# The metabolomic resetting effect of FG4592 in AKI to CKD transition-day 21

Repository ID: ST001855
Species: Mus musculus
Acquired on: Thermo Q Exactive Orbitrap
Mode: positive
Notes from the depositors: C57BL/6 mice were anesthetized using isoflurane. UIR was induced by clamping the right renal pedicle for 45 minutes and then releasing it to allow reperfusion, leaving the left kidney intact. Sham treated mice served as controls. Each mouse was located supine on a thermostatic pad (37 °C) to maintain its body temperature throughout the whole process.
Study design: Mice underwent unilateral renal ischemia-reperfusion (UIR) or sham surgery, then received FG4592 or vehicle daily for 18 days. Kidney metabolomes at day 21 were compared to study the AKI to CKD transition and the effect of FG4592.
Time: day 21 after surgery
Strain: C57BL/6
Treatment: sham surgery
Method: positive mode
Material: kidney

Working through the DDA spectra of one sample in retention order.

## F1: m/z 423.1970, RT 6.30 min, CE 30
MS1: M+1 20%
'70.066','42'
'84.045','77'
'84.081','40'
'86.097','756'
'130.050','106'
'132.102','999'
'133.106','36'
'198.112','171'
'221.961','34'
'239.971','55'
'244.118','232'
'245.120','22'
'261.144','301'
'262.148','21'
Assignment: C17H31N2O10+; most likely C17H30N2O10 as [M+H]+. No structure assigned. Likely class: Carboxylic acids and derivatives. (p = 0.96).
Fragment ions: 261.144 C11H21N2O5+ (loss of C6H10O5); 244.118 C11H18NO5+ (loss of C6H13NO5); 198.112 C10H16NO3+; 132.102 C6H14NO2+; 130.050 C5H8NO3+; 86.097 C5H12N+; 84.081 C5H10N+; 84.045 C4H6NO+; 70.066 C4H8N+

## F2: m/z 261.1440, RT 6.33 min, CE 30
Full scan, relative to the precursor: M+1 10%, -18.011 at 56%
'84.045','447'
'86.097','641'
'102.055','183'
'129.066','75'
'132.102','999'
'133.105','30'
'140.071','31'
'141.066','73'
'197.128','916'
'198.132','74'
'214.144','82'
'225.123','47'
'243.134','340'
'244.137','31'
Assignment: Ion formula C11H21N2O5+; adduct and structure open. Likely class: Carboxylic acids and derivatives. (p = 1.00) Co-elutes with F1, which gives this ion as a fragment: possibly formed in the source.
Fragment ions: 243.134 C11H19N2O4+ (loss of H2O); 197.128 C10H17N2O2+ (loss of CH2O2 + H2O); 141.066 C6H9N2O2+ (loss of C5H12O3); 132.102 C6H14NO2+ (loss of C5H7NO3); 129.066 C5H9N2O2+ (loss of C6H12O3); 102.055 C4H8NO2+ (loss of C7H13NO3); 86.097 C5H12N+ (loss of C6H9NO5); 84.045 C4H6NO+ (loss of C7H15NO4)

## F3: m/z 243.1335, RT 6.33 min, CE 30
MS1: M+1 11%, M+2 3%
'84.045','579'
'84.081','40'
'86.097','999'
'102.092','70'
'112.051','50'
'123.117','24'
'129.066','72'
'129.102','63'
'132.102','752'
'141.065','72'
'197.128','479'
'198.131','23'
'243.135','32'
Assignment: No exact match. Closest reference: Pyroglutamylvaline, CC(C)C(NC(=O)C1CCC(=O)N1)C(=O)O ([M+H]+ 229.1183), shifted by +14.0157 (+CH2). Formula C11H18N2O4, [M+H]+. Probably one more CH2 (methylated form or homolog); the site is not known. The formula is firmer than the structure. Possibly an in-source product of F2.
Fragment ions: 243.135 C11H19N2O4+ precursor; 197.128 C10H17N2O2+ (loss of CH2O2); 132.102 C6H14NO2+ (loss of C5H5NO2); 129.066 C5H9N2O2+ (loss of C6H10O2); 86.097 C5H12N+ (loss of C6H7NO4); 84.081 C5H10N+ (loss of C6H9NO4); 84.045 C4H6NO+ (loss of C7H13NO3)

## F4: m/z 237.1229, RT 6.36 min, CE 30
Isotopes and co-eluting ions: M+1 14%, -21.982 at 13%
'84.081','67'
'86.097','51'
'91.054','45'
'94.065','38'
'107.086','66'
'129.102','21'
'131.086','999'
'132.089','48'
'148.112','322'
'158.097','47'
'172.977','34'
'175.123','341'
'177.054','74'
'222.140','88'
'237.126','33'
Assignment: Ion formula C12H17N2O3+; adduct and structure open. (p = 1.00).
Fragment ions: 237.126 C12H17N2O3+ precursor; 177.054 C10H9O3+ (loss of C2H8N2); 175.123 C11H15N2+ (loss of CH2O3); 158.097 C11H12N+ (loss of CH5NO3); 148.112 C10H14N+ (loss of C2H3NO3); 131.086 C10H11+ (loss of C2H6N2O3); 107.086 C8H11+ (loss of C4H6N2O3); 91.054 C7H7+ (loss of C5H10N2O3); 86.097 C5H12N+ (loss of C7H5NO3); 84.081 C5H10N+ (loss of C7H7NO3)

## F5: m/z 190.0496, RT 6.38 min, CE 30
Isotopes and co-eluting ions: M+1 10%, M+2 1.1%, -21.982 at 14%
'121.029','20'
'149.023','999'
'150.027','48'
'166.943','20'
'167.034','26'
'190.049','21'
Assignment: Ion formula probably C10H8NO3+. (p = 0.57).
Fragment ions: 190.049 C10H8NO3+ precursor; 149.023 C8H5O3+ (loss of C2H3N)

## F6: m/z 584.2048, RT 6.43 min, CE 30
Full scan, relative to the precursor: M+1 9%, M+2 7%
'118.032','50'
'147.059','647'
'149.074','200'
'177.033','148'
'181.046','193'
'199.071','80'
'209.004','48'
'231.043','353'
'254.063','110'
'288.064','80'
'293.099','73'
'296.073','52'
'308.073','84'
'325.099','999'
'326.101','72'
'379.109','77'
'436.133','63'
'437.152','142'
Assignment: C21H38N5O10S2+; most likely C21H37N5O10S2 as [M+H]+. No structure assigned. Likely class: Carboxylic acids and derivatives. (p = 0.91).
Fragment ions: 325.099 C9H17N4O9+; 308.073 C9H14N3O9+; 209.004 C4H5N2O8+; 199.071 C8H11N2O4+; 149.074 C5H13N2OS+; 147.059 C5H11N2OS+; 118.032 C4H8NOS+
Chance of each structure for C21H37N5O10S2 [M+H]+: CC(C)(CO)C(O)C(=O)NCCC(=O)NCCSSCC(NC(=O)CCC(N)C(=O)O)C(=O)NCC(=O)O (in silico): 20%; none of these: 80%

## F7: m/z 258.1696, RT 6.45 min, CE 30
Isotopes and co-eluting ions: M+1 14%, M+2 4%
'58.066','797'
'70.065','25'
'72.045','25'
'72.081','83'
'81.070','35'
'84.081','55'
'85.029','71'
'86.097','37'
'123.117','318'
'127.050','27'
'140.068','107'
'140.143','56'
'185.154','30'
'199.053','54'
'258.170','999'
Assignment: C13H24NO4+; most likely C13H23NO4 as [M+H]+. No structure assigned. (p = 0.96).
Fragment ions: 258.170 C13H24NO4+ precursor; 140.143 C9H18N+ (loss of C4H6O4); 123.117 C9H15+ (loss of C4H9NO4); 86.097 C5H12N+ (loss of C8H12O4); 85.029 C4H5O2+ (loss of C9H19NO2); 84.081 C5H10N+ (loss of C8H14O4); 81.070 C6H9+ (loss of C7H15NO4); 72.081 C4H10N+ (loss of C9H14O4); 58.066 C3H8N+
Chance of each structure for C13H23NO4 [M+H]+: 4-oxo-4-(2,2,6,6-tetramethylpiperidin-4-yl)oxybutanoic acid, CC1(C)CC(OC(=O)CCC(=O)O)CC(C)(C)N1: 39%; COC(=O)CC(=O)OC1CC(C)(C)NC(C)(C)C1: 7%; none of these: 54%

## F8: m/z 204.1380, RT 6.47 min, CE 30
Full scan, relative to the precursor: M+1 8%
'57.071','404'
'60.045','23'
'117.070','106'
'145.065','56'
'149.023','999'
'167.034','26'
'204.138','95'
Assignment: Unknown.

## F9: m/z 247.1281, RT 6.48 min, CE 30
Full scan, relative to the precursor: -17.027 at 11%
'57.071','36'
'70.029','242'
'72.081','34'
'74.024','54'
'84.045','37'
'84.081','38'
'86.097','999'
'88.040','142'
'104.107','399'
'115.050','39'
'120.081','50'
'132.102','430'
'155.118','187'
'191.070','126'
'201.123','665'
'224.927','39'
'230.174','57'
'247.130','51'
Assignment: C10H19N2O5+; most likely C10H18N2O5 as [M+H]+. No structure assigned. (p = 0.95).
Fragment ions: 247.130 C10H19N2O5+ precursor; 201.123 C9H17N2O3+ (loss of CH2O2); 155.118 C8H15N2O+ (loss of C2H4O4); 132.102 C6H14NO2+ (loss of C4H5NO3); 120.081 C8H10N+ (loss of C2H9NO5); 104.107 C5H14NO+ (loss of C5H5NO4); 88.040 C3H6NO2+ (loss of C7H13NO3); 86.097 C5H12N+ (loss of C5H7NO5); 74.024 C2H4NO2+ (loss of C8H15NO3); 70.029 C3H4NO+ (loss of C7H15NO4)
Chance of each structure for C10H18N2O5 [M+H]+: beta-Aspartylleucine, CC(C)CC(NC(=O)CC(N)C(=O)O)C(=O)O: 43%; Asp-Ile, CCC(C)C(NC(=O)C(N)CC(=O)O)C(=O)O: 3%; none of these: 54%

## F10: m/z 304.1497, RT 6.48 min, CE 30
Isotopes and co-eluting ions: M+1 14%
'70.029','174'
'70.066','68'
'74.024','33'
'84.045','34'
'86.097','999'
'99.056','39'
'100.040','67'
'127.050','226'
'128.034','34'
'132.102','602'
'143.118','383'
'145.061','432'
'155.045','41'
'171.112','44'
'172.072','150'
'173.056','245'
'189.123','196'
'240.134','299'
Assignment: C12H22N3O6+; most likely C12H21N3O6 as [M+H]+. No structure assigned. Likely class: Polypeptides. (p = 0.98).
Fragment ions: 240.134 C11H18N3O3+ (loss of CH2O2 + H2O); 189.123 C8H17N2O3+ (loss of C4H5NO3); 173.056 C6H9N2O4+ (loss of C6H13NO2); 172.072 C6H10N3O3+ (loss of C6H12O3); 171.112 C8H15N2O2+ (loss of C4H7NO4); 155.045 C6H7N2O3+ (loss of C6H15NO3); 145.061 C5H9N2O3+ (loss of C7H13NO3); 143.118 C7H15N2O+ (loss of C5H7NO5); 132.102 C6H14NO2+ (loss of C6H8N2O4); 127.050 C5H7N2O2+ (loss of C7H15NO4); 100.040 C4H6NO2+; 86.097 C5H12N+; 70.066 C4H8N+; 70.029 C3H4NO+
Chance of each structure for C12H21N3O6 [M+H]+: Asp-Gly-Leu, CC(C)CC(NC(=O)CNC(=O)C(N)CC(=O)O)C(=O)O: 16%; Asp-Gly-Ile, CCC(C)C(NC(=O)CNC(=O)C(N)CC(=O)O)C(=O)O: 9%; none of these: 75%

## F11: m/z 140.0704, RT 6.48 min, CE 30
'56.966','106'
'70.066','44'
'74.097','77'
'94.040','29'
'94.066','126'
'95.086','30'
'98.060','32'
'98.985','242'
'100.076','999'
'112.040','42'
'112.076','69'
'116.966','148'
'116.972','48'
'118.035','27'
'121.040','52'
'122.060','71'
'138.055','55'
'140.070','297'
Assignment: Ion formula C7H10NO2+; adduct and structure open. (p = 0.94).
Fragment ions: 140.070 C7H10NO2+ precursor; 122.060 C7H8NO+ (loss of H2O); 112.076 C6H10NO+ (loss of CO); 112.040 C5H6NO2+ (loss of C2H4); 94.066 C6H8N+ (loss of CH2O2); 70.066 C4H8N+ (loss of C3H2O2)

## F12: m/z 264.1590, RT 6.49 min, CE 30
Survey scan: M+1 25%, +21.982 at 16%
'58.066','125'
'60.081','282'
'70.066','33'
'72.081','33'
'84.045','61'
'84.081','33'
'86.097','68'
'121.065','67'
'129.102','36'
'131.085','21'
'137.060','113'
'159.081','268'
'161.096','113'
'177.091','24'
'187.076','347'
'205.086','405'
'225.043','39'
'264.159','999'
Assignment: Ion formula C15H22NO3+; adduct and structure open. (p = 1.00).
Fragment ions: 264.159 C15H22NO3+ precursor; 205.086 C12H13O3+ (loss of C3H9N); 187.076 C12H11O2+ (loss of C3H11NO); 177.091 C11H13O2+ (loss of C4H9NO); 161.096 C11H13O+ (loss of C4H9NO2); 159.081 C11H11O+ (loss of C4H11NO2); 137.060 C8H9O2+ (loss of C7H13NO); 131.085 C10H11+ (loss of C5H11NO3); 121.065 C8H9O+ (loss of C7H13NO2); 86.097 C5H12N+ (loss of C10H10O3); 84.081 C5H10N+ (loss of C10H12O3); 84.045 C4H6NO+ (loss of C11H16O2); 72.081 C4H10N+ (loss of C11H12O3); 70.066 C4H8N+ (loss of C11H14O3); 60.081 C3H10N+; 58.066 C3H8N+

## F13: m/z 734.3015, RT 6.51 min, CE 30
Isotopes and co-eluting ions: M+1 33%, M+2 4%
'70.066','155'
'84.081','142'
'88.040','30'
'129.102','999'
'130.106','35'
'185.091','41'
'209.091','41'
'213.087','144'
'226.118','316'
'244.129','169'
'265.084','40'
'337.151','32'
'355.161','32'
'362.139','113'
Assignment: Ion formula C29H48N7O13S+; adduct and structure open. Likely class: Polypeptides. (p = 0.95).
Fragment ions: 226.118 C10H16N3O3+; 213.087 C9H13N2O4+; 129.102 C6H13N2O+; 84.081 C5H10N+; 70.066 C4H8N+

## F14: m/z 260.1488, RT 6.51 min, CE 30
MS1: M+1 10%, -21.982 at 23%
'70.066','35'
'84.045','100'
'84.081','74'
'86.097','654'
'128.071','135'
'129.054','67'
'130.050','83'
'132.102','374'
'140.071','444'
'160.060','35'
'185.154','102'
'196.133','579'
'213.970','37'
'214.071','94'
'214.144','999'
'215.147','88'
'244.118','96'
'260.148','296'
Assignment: C12H22NO5+; most likely C12H21NO5 as [M+H]+. No structure assigned. Likely class: Carboxylic acids and derivatives. (p = 0.95).
Fragment ions: 260.148 C12H22NO5+ precursor; 244.118 C11H18NO5+ (loss of CH4); 214.144 C11H20NO3+ (loss of CH2O2); 196.133 C11H18NO2+ (loss of CH2O2 + H2O); 185.154 C11H21O2+ (loss of CHNO3); 140.071 C7H10NO2+ (loss of C5H12O3); 132.102 C6H14NO2+ (loss of C6H8O3); 130.050 C5H8NO3+ (loss of C7H14O2); 129.054 C6H9O3+ (loss of C6H13NO2); 128.071 C6H10NO2+ (loss of C6H12O3); 86.097 C5H12N+ (loss of C7H10O5); 84.081 C5H10N+ (loss of C7H12O5); 84.045 C4H6NO+ (loss of C8H16O4)
Chance of each structure for C12H21NO5 [M+H]+: CC(=O)C(CCC(=O)O)NC(CC(C)C)C(=O)O (in silico): 10%; none of these: 90%

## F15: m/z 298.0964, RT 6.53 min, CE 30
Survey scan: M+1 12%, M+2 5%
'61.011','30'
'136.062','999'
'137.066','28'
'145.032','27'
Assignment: 5'-methylthioadenosine, C11H15N5O3S, [M+H]+, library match (level 2). SMILES CSCC1OC(n2cnc3c(N)ncnc32)C(O)C1O. Class: Nucleosides, nucleotides, and analogues > 5-deoxyribonucleosides.
Fragment ions: 145.032 C6H9O2S+ (loss of C5H7N5O); 136.062 C5H6N5+ protonated adenine; 61.011 C2H5S+

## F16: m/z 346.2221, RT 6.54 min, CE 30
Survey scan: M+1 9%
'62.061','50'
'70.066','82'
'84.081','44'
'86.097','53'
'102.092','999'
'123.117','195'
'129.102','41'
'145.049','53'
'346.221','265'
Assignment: Ion formula C17H32NO6+; adduct and structure open. (p = 0.99).
Fragment ions: 346.221 C17H32NO6+ precursor; 145.049 C6H9O4+; 123.117 C9H15+; 102.092 C5H12NO+; 86.097 C5H12N+; 84.081 C5H10N+; 70.066 C4H8N+; 62.061 C2H8NO+

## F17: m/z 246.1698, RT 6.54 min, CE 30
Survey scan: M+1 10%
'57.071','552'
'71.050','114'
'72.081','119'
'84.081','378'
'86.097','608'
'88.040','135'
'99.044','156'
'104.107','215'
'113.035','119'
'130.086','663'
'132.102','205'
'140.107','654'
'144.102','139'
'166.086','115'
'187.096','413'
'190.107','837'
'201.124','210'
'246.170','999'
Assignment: Ion formula C12H24NO4+; adduct and structure open. (p = 0.97).
Fragment ions: 246.170 C12H24NO4+ precursor; 190.107 C8H16NO4+ (loss of C4H8); 187.096 C9H15O4+ (loss of C3H9N); 166.086 C9H12NO2+ (loss of C3H12O2); 144.102 C7H14NO2+ (loss of C5H10O2); 140.107 C8H14NO+ (loss of C4H10O3); 132.102 C6H14NO2+ (loss of C6H10O2); 130.086 C6H12NO2+ (loss of C6H12O2); 104.107 C5H14NO+ (loss of C7H10O3); 99.044 C5H7O2+ (loss of C7H17NO2); 88.040 C3H6NO2+ (loss of C9H18O2); 86.097 C5H12N+ (loss of C7H12O4); 84.081 C5H10N+ (loss of C7H14O4); 72.081 C4H10N+ (loss of C8H14O4); 71.050 C4H7O+ (loss of C8H17NO3); 57.071 C4H9+ (loss of C8H15NO4)

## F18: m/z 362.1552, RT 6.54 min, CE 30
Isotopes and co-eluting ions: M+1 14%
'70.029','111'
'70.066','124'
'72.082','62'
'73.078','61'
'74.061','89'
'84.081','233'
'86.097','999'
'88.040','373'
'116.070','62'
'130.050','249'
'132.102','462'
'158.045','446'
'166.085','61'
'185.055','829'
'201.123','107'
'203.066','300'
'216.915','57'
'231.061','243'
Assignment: C14H24N3O8+; most likely C14H23N3O8 as [M+H]+. No structure assigned. Likely class: Polypeptides. (p = 0.96).
Fragment ions: 231.061 C8H11N2O6+ (loss of C6H13NO2); 203.066 C7H11N2O5+ (loss of C7H13NO3); 201.123 C9H17N2O3+ (loss of C5H7NO5); 185.055 C7H9N2O4+ (loss of C7H15NO4); 158.045 C6H8NO4+; 132.102 C6H14NO2+; 130.050 C5H8NO3+; 116.070 C5H10NO2+; 88.040 C3H6NO2+; 86.097 C5H12N+; 84.081 C5H10N+; 74.061 C3H8NO+; 72.082 C4H10N+; 70.066 C4H8N+; 70.029 C3H4NO+
Chance of each structure for C14H23N3O8 [M+H]+: Asp-Asp-Leu, CC(C)CC(NC(=O)C(CC(=O)O)NC(=O)C(N)CC(=O)O)C(=O)O: 14%; Asp-Asp-Ile, CCC(C)C(NC(=O)C(CC(=O)O)NC(=O)C(N)CC(=O)O)C(=O)O: 13%; none of these: 73%

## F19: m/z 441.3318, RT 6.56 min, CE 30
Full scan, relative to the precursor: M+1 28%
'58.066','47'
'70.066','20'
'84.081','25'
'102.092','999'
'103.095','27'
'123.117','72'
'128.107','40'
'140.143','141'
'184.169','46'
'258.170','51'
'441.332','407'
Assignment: C24H45N2O5+; most likely C24H44N2O5 as [M+H]+. No structure assigned. Likely class: Piperidines. (p = 0.90).
Fragment ions: 441.332 C24H45N2O5+ precursor; 258.170 C13H24NO4+ (loss of C11H21NO); 184.169 C11H22NO+; 140.143 C9H18N+; 128.107 C7H14NO+; 123.117 C9H15+; 102.092 C5H12NO+; 58.066 C3H8N+
Chance of each structure for C24H44N2O5 [M+H]+: CC1(C)CC(OC(=O)CCC(=O)OC2CC(C)(C)N(CCO)C(C)(C)C2)CC(C)(C)N1 (in silico): 16%; none of these: 84%

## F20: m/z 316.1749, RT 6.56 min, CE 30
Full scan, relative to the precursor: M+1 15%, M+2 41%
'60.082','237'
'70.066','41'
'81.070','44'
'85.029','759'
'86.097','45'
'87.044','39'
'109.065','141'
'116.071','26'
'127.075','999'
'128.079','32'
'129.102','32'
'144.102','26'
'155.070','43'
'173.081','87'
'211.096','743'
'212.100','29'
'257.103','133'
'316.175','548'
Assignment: [M+H]+ of CAR 8:2;O2, C15H25NO6 (rule-based lipid annotation). Only the carbons, unsaturation and extra oxygens of the chain are known.
Fragment ions: 316.175 C15H26NO6+ precursor; 257.103 C12H17O6+ (loss of C3H9N); 211.096 C11H15O4+ (loss of C4H11NO2); 173.081 C8H13O4+ (loss of C7H13NO2); 155.070 C8H11O3+ (loss of C7H15NO3); 127.075 C7H11O2+ (loss of C8H15NO4); 109.065 C7H9O+; 86.097 C5H12N+; 85.029 C4H5O2+; 81.070 C6H9+; 70.066 C4H8N+; 60.082 C3H10N+
